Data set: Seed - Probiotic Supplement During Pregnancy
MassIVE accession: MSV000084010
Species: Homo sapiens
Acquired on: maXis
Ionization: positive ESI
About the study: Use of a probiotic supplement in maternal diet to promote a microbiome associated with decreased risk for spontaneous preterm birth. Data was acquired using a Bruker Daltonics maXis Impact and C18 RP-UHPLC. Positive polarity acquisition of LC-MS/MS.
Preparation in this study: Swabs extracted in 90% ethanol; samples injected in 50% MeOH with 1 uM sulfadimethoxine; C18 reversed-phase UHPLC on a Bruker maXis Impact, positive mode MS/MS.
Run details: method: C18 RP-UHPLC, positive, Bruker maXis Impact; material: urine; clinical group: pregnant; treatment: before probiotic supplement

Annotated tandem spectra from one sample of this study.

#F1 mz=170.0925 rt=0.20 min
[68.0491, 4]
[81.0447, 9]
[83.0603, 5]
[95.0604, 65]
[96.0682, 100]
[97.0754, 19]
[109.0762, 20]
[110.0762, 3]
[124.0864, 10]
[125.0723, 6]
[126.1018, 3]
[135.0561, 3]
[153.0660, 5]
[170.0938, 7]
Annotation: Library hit: 3-methylhistidine; C7H11N3O2; [M+H]+; Cn1cncc1CC(N)C(=O)O. Could also be 1-Methyl-L-histidine (Cn1cnc(CC(N)C(=O)O)c1).
Assigned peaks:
m/z 68.0491 C4H6N+
m/z 81.0447 C4H5N2+
m/z 83.0603 C4H7N2+
m/z 95.0604 C5H7N2+
m/z 97.0754 C5H9N2+
m/z 109.0762 C6H9N2+
m/z 126.1018 C6H12N3+
m/z 135.0561 C7H7N2O+
m/z 153.0660 C7H9N2O2+
m/z 170.0938 C7H12N3O2+ (precursor)

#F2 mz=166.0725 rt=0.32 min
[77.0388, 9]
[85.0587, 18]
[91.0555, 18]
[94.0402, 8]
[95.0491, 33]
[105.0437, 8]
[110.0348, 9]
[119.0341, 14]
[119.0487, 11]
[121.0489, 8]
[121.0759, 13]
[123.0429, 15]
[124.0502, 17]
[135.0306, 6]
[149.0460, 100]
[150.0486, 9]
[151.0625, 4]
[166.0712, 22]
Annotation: Likely formula C6H7N5O ([M+H]+, ion C6H8N5O+).
Chance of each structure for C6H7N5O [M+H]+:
7-MeG, Cn1cnc2nc(N)nc(O)c21, p=0.34
1-Methylguanine, Cn1c(N)nc2nc[nH]c2c1=O, p=0.05
something else, p=0.61
Assigned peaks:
m/z 94.0402 C4H4N3+
m/z 110.0348 C4H4N3O+
m/z 123.0429 C5H5N3O+•
m/z 124.0502 C5H6N3O+
m/z 135.0306 C5H3N4O+
m/z 149.0460 C6H5N4O+
m/z 166.0712 C6H8N5O+ (precursor)

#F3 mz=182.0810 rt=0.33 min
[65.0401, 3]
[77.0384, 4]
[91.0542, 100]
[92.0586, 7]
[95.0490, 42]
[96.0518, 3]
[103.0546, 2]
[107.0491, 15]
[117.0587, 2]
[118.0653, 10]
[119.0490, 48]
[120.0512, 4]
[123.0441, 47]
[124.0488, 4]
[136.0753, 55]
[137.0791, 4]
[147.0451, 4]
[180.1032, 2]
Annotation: Putatively Tyrosine (C9H11NO3, [M+H]+): NC(Cc1ccc(O)cc1)C(=O)O.
Assigned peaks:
m/z 77.0384 C6H5+ phenyl
m/z 91.0542 C7H7+ benzyl/tropylium
m/z 95.0490 C6H7O+ (piece *c1ccc(O)cc1)
m/z 103.0546 C8H7+
m/z 107.0491 C7H7O+ hydroxybenzyl
m/z 118.0653 C8H8N+
m/z 119.0490 C8H7O+
m/z 123.0441 C7H7O2+
m/z 136.0753 C8H10NO+ tyrosine immonium
m/z 147.0451 C9H7O2+

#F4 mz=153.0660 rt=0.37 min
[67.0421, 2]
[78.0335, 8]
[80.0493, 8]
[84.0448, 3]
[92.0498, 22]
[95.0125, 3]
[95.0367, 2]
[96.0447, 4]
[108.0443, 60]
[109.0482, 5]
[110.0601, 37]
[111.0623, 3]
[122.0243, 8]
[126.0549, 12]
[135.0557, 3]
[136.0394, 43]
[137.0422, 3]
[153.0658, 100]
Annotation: C7H8N2O2, seen as [M+H]+; assigned to N1-Methyl-2-pyridone-5-carboxamide, Cn1cc(C(N)=O)ccc1=O.
Chance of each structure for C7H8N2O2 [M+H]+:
N1-Methyl-2-pyridone-5-carboxamide, Cn1cc(C(N)=O)ccc1=O, p=0.97
something else, p=0.03
Assigned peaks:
m/z 78.0335 C5H4N+
m/z 80.0493 C5H6N+
m/z 84.0448 C4H6NO+
m/z 92.0498 C6H6N+
m/z 95.0125 C5H3O2+
m/z 96.0447 C5H6NO+
m/z 108.0443 C6H6NO+
m/z 110.0601 C6H8NO+
m/z 122.0243 C6H4NO2+
m/z 126.0549 C6H8NO2+
m/z 135.0557 C7H7N2O+
m/z 136.0394 C7H6NO2+
m/z 153.0658 C7H9N2O2+ (precursor)

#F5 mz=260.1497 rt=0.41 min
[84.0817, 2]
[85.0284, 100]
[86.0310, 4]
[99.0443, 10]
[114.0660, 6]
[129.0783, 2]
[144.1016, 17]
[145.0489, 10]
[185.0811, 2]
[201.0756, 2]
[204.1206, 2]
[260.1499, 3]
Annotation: CAR 5:1;O, C12H21NO5, [M+H]+; acylcarnitine by its class-specific fragments.
Assigned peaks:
m/z 85.0284 C4H5O2+
m/z 99.0443 C5H7O2+
m/z 144.1016 C7H14NO2+
m/z 145.0489 C6H9O4+
m/z 260.1499 C12H22NO5+ (precursor)

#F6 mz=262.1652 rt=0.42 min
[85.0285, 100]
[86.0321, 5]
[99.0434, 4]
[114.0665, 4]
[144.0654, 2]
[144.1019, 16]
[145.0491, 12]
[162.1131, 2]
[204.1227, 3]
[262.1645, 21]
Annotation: Level 3: CAR 5:0;O | C12H23NO5 | [M+H]+.
Assigned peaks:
m/z 85.0285 C4H5O2+
m/z 144.1019 C7H14NO2+
m/z 145.0491 C6H9O4+
m/z 262.1645 C12H24NO5+ (precursor)

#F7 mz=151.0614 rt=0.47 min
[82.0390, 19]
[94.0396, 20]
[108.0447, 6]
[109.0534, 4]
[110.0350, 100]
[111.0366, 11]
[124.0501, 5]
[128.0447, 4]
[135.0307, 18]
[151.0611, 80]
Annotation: Composition C6H7N4O+; not identified further.
Assigned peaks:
m/z 94.0396 C4H4N3+
m/z 110.0350 C4H4N3O+
m/z 124.0501 C5H6N3O+
m/z 135.0307 C5H3N4O+
m/z 151.0611 C6H7N4O+ (precursor)

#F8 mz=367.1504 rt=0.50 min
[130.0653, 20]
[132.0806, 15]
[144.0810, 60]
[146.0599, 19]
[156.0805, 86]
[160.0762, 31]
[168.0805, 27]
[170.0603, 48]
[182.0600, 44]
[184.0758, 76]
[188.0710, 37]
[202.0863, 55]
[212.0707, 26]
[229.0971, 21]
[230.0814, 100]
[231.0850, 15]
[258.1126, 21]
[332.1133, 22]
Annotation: Formula C17H22N2O7, ion [M+H]+. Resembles 1-beta-D-Glucopyranosyl-L-tryptophan (NC(Cc1cn(C2OC(CO)C(O)C(O)C2O)c2ccccc12)C(=O)O) but not peak for peak; possibly an isomer.
Assigned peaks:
m/z 130.0653 C9H8N+
m/z 132.0806 C9H10N+
m/z 144.0810 C10H10N+
m/z 146.0599 C9H8NO+
m/z 156.0805 C11H10N+
m/z 160.0762 C10H10NO+
m/z 168.0805 C12H10N+
m/z 170.0603 C11H8NO+
m/z 182.0600 C12H8NO+
m/z 184.0758 C12H10NO+
m/z 188.0710 C11H10NO2+
m/z 202.0863 C12H12NO2+
m/z 229.0971 C13H13N2O2+
m/z 230.0814 C13H12NO3+
m/z 258.1126 C15H16NO3+
m/z 332.1133 C17H18NO6+

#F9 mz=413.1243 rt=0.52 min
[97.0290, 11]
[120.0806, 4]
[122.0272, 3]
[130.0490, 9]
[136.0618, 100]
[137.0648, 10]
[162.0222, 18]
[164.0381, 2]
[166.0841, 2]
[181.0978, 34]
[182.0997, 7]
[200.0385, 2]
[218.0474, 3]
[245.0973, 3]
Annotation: Likely formula C15H20N6O6S ([M+H]+, ion C15H21N6O6S+). Likely class: 5'-deoxyribonucleosides.
Chance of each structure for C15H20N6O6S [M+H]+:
CC(=O)NC(CSCC1OC(n2cnc3c(N)ncnc32)C(O)C1O)C(=O)O (in silico), p=0.22
something else, p=0.78
Assigned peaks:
m/z 97.0290 C5H5O2+
m/z 120.0806 C8H10N+
m/z 136.0618 C5H6N5+
m/z 162.0222 C5H8NO3S+
m/z 181.0978 C9H13N2O2+

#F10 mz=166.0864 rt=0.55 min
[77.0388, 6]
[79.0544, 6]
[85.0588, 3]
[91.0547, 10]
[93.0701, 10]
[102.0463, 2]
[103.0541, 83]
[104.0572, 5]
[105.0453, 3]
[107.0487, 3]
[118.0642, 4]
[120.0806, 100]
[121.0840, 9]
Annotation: Putatively Phenylalanine (C9H11NO2, [M+H]+): NC(Cc1ccccc1)C(=O)O.
Assigned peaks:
m/z 79.0544 C6H7+ (piece *c1ccccc1)
m/z 91.0547 C7H7+ benzyl/tropylium
m/z 93.0701 C7H9+ (piece *Cc1ccccc1)
m/z 103.0541 C8H7+
m/z 107.0487 C7H7O+
m/z 118.0642 C8H8N+
m/z 120.0806 C8H10N+ phenylalanine immonium

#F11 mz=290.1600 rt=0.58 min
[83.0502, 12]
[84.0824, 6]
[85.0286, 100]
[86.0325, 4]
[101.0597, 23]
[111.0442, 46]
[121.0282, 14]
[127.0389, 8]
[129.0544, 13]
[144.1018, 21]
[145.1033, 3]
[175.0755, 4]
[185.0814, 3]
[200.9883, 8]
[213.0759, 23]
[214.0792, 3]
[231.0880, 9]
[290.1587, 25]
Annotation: acylcarnitine; CAR 6:1;O2; C13H23NO6; [M+H]+.
Assigned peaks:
m/z 83.0502 C5H7O+
m/z 85.0286 C4H5O2+
m/z 101.0597 C5H9O2+
m/z 111.0442 C6H7O2+
m/z 121.0282 C7H5O2+
m/z 127.0389 C6H7O3+
m/z 129.0544 C6H9O3+
m/z 144.1018 C7H14NO2+
m/z 213.0759 C10H13O5+
m/z 290.1587 C13H24NO6+ (precursor)

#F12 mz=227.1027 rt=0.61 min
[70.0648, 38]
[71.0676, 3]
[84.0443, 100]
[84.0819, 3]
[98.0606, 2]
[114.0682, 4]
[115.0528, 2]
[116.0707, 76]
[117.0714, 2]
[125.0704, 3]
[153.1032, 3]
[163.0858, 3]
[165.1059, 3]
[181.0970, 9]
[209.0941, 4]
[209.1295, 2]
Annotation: [M+H]+ of PyroGlu-Pro (C10H14N2O4); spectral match. O=C1CCC(C(=O)N2CCCC2C(=O)O)N1.
Assigned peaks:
m/z 70.0648 C4H8N+ pyrrolinium (proline/pyrrolidine immonium)
m/z 84.0443 C4H6NO+ (piece *C1CCC(=O)N1)
m/z 116.0707 C5H10NO2+
m/z 125.0704 C6H9N2O+
m/z 181.0970 C9H13N2O2+

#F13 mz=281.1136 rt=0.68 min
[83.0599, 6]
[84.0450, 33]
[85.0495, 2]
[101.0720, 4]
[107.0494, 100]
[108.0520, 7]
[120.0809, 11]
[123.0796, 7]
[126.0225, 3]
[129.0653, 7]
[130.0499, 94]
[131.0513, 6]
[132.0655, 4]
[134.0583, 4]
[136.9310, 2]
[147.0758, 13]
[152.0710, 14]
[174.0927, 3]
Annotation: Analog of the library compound (NC(=O)CCC(NC(=O)CCc1ccccc1)C(=O)O); mass difference +1.9793, +O -CH2. 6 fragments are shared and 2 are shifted. Likely C13H16N2O5, observed as [M+H]+. Treat the relationship as a lead only.
Assigned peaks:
m/z 83.0599 C4H7N2+
m/z 84.0450 C4H6NO+
m/z 107.0494 C7H7O+
m/z 129.0653 C5H9N2O2+
m/z 130.0499 C5H8NO3+
m/z 147.0758 C5H11N2O3+
m/z 152.0710 C8H10NO2+

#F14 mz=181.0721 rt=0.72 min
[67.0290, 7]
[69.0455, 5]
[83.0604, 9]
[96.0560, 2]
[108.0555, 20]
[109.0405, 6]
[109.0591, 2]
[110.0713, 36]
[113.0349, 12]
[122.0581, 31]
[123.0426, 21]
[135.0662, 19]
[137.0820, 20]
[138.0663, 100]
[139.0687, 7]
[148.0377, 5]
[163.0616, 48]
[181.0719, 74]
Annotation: [M+H]+, C7H8N4O2, Cn1cnc2c1c(=O)[nH]c(=O)n2C, Theobromine [level 2].
Assigned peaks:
m/z 67.0290 C3H3N2+
m/z 69.0455 C3H5N2+
m/z 83.0604 C4H7N2+
m/z 108.0555 C5H6N3+
m/z 109.0405 C5H5N2O+
m/z 110.0713 C5H8N3+
m/z 113.0349 C4H5N2O2+
m/z 122.0581 C5H6N4+•
m/z 123.0426 C5H5N3O+•
m/z 135.0662 C6H7N4+
m/z 137.0820 C6H9N4+
m/z 138.0663 C6H8N3O+
m/z 163.0616 C7H7N4O+
m/z 181.0719 C7H9N4O2+ (precursor)

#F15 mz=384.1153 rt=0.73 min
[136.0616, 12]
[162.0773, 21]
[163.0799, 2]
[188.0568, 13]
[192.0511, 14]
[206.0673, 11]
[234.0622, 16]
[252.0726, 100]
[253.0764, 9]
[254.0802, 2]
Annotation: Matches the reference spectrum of S-N6-succinyladenosine. Formula C14H17N5O8, ion [M+H]+, structure O=C(O)CC(Nc1ncnc2c1ncn2C1OC(CO)C(O)C1O)C(=O)O.
Assigned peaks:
m/z 136.0616 C5H6N5+ protonated adenine
m/z 162.0773 C7H8N5+
m/z 188.0568 C8H6N5O+
m/z 206.0673 C8H8N5O2+
m/z 234.0622 C9H8N5O3+
m/z 252.0726 C9H10N5O4+ (piece *n1cnc2c(NC(CC(=O)O)C(=O)O)ncnc21)

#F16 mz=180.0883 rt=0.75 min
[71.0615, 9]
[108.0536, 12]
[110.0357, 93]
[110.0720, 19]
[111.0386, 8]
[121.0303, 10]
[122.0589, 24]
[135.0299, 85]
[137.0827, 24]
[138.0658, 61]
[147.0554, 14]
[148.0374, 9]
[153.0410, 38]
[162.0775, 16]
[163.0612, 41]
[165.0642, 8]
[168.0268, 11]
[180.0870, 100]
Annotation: Likely formula C7H9N5O ([M+H]+, ion C7H10N5O+).
Chance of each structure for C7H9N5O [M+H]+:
CN(C)c1nc2nc[nH]c2c(=O)[nH]1, p=0.32
something else, p=0.68
Assigned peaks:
m/z 110.0357 C4H4N3O+
m/z 110.0720 C5H8N3+
m/z 122.0589 C5H6N4+•
m/z 135.0299 C5H3N4O+
m/z 137.0827 C6H9N4+
m/z 138.0658 C6H8N3O+
m/z 162.0775 C7H8N5+
m/z 163.0612 C7H7N4O+
m/z 180.0870 C7H10N5O+ (precursor)

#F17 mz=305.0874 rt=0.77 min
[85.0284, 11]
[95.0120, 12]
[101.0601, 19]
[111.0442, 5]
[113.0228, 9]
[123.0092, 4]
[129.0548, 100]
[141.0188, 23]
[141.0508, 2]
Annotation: Likely formula C12H16O9 ([M+H]+, ion C12H17O9+).
Chance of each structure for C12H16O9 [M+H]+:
CC1=C(OC2OC(C(=O)O)C(O)C(O)C2O)C(=O)C(C)O1 (in silico), p=0.16
something else, p=0.84
Assigned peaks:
m/z 85.0284 C4H5O2+
m/z 95.0120 C5H3O2+
m/z 101.0601 C5H9O2+
m/z 111.0442 C6H7O2+
m/z 113.0228 C5H5O3+
m/z 129.0548 C6H9O3+
m/z 141.0188 C6H5O4+

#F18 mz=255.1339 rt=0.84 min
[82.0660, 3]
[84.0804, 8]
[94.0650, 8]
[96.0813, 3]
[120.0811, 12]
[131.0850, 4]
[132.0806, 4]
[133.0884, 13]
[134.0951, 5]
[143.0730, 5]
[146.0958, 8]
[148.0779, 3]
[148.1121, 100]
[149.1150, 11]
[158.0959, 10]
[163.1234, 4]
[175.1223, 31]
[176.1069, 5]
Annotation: Likely formula C12H18N2O4 ([M+H]+, ion C12H19N2O4+).
Chance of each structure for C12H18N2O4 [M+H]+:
pyrraline, NC(CCCCn1c(C=O)ccc1CO)C(=O)O, p=0.30
something else, p=0.70
Assigned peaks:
m/z 84.0804 C5H10N+
m/z 94.0650 C6H8N+
m/z 120.0811 C8H10N+
m/z 132.0806 C9H10N+
m/z 133.0884 C9H11N+•
m/z 146.0958 C10H12N+
m/z 148.1121 C10H14N+
m/z 158.0959 C11H12N+
m/z 163.1234 C10H15N2+
m/z 175.1223 C11H15N2+
m/z 176.1069 C11H14NO+

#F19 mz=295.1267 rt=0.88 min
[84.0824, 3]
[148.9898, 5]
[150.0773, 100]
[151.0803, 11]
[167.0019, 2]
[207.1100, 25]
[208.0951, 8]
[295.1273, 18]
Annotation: Unassigned.

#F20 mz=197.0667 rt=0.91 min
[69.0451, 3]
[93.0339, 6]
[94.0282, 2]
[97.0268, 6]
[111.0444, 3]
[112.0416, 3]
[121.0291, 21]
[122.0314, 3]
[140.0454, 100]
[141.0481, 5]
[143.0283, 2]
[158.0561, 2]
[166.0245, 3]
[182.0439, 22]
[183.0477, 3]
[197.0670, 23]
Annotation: Level 3: C7H8N4O3 | [M+H]+ | 1,7-dimethyluric acid or isomer | Cn1c(=O)[nH]c2[nH]c(=O)n(C)c2c1=O.
Assigned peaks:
m/z 69.0451 C3H5N2+
m/z 140.0454 C5H6N3O2+
m/z 158.0561 C5H8N3O3+
m/z 166.0245 C6H4N3O3+
m/z 182.0439 C6H6N4O3+•
m/z 197.0670 C7H9N4O3+ (precursor)

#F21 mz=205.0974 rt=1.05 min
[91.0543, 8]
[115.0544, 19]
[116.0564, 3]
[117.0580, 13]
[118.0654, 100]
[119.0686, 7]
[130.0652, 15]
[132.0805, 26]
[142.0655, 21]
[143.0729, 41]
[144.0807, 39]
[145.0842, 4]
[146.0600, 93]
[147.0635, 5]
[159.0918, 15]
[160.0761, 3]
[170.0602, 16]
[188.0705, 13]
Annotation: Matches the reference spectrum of Tryptophan. Formula C11H12N2O2, ion [M+H]+, structure NC(Cc1c[nH]c2ccccc12)C(=O)O.
Assigned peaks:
m/z 91.0543 C7H7+
m/z 115.0544 C9H7+
m/z 117.0580 C8H7N+•
m/z 118.0654 C8H8N+ (piece *c1c[nH]c2ccccc12)
m/z 130.0652 C9H8N+ indolylmethyl (quinolinium)
m/z 132.0805 C9H10N+ (piece *Cc1c[nH]c2ccccc12)
m/z 142.0655 C10H8N+
m/z 143.0729 C10H9N+•
m/z 144.0807 C10H10N+
m/z 146.0600 C9H8NO+
m/z 159.0918 C10H11N2+ tryptophan immonium
m/z 170.0602 C11H8NO+
m/z 188.0705 C11H10NO2+

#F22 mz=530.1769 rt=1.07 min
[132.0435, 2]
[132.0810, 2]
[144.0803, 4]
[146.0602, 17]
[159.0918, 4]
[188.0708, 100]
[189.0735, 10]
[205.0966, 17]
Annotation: Not annotated.

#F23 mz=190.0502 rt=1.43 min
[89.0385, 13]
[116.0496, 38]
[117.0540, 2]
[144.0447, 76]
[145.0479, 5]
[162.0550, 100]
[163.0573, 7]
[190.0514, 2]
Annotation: Kynurenic acid, C10H7NO3, [M+H]+, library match (level 2). SMILES O=C(O)c1cc(O)c2ccccc2n1 The isomer 1-oxo-1,2-dihydroisoquinoline-3-carboxylic acid (O=C(O)c1cc2ccccc2c(=O)[nH]1) fits about as well.
Assigned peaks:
m/z 89.0385 C7H5+
m/z 116.0496 C8H6N+
m/z 144.0447 C9H6NO+
m/z 162.0550 C9H8NO2+
m/z 190.0514 C10H8NO3+ (precursor)

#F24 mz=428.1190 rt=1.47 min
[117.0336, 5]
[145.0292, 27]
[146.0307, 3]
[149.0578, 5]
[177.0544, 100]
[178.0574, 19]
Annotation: No annotation.

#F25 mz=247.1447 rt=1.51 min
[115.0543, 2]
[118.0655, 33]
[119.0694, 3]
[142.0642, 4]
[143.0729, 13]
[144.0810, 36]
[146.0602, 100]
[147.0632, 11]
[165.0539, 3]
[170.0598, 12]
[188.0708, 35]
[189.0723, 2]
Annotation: Composition C14H19N2O2+; not identified further.
Assigned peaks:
m/z 118.0655 C8H8N+
m/z 143.0729 C10H9N+•
m/z 144.0810 C10H10N+
m/z 146.0602 C9H8NO+
m/z 170.0598 C11H8NO+
m/z 188.0708 C11H10NO2+

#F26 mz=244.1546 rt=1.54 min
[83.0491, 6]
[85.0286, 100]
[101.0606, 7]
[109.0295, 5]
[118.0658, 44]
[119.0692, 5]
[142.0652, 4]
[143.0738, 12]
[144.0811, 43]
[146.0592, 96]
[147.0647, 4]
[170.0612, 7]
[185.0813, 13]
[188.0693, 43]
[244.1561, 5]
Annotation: Composition C12H22NO4+; not identified further. Likely class: Fatty Acyls.
Assigned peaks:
m/z 83.0491 C5H7O+
m/z 85.0286 C4H5O2+
m/z 101.0606 C5H9O2+
m/z 118.0658 C8H8N+
m/z 142.0652 C10H8N+
m/z 143.0738 C10H9N+•
m/z 144.0811 C10H10N+
m/z 146.0592 C9H8NO+
m/z 185.0813 C9H13O4+
m/z 244.1561 C12H22NO4+ (precursor)

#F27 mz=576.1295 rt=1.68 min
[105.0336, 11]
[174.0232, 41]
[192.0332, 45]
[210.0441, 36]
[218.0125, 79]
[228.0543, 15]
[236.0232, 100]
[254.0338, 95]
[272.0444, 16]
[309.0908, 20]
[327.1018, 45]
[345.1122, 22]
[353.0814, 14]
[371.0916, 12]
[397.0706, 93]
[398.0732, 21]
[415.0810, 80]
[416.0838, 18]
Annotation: Unassigned.

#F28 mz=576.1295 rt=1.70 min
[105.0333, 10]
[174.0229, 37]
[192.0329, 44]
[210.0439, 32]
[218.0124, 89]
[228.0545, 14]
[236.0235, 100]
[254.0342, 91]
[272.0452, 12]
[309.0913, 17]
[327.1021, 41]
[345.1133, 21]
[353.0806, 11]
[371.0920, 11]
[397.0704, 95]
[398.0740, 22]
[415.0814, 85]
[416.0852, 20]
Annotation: No annotation.

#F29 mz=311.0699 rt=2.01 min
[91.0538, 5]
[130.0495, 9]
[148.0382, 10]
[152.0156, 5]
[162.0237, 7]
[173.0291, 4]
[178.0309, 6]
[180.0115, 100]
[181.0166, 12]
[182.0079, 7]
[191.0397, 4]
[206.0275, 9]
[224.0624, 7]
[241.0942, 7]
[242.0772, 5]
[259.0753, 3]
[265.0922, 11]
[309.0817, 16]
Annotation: Likely formula C13H14N2O5S ([M+H]+, ion C13H15N2O5S+). Likely class: Carboxylic acids and derivatives.
Assigned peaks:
m/z 91.0538 C7H7+
m/z 130.0495 C5H8NO3+
m/z 152.0156 C7H6NOS+
m/z 180.0115 C8H6NO2S+
m/z 182.0079 C7H4NO5+
m/z 206.0275 C10H8NO2S+
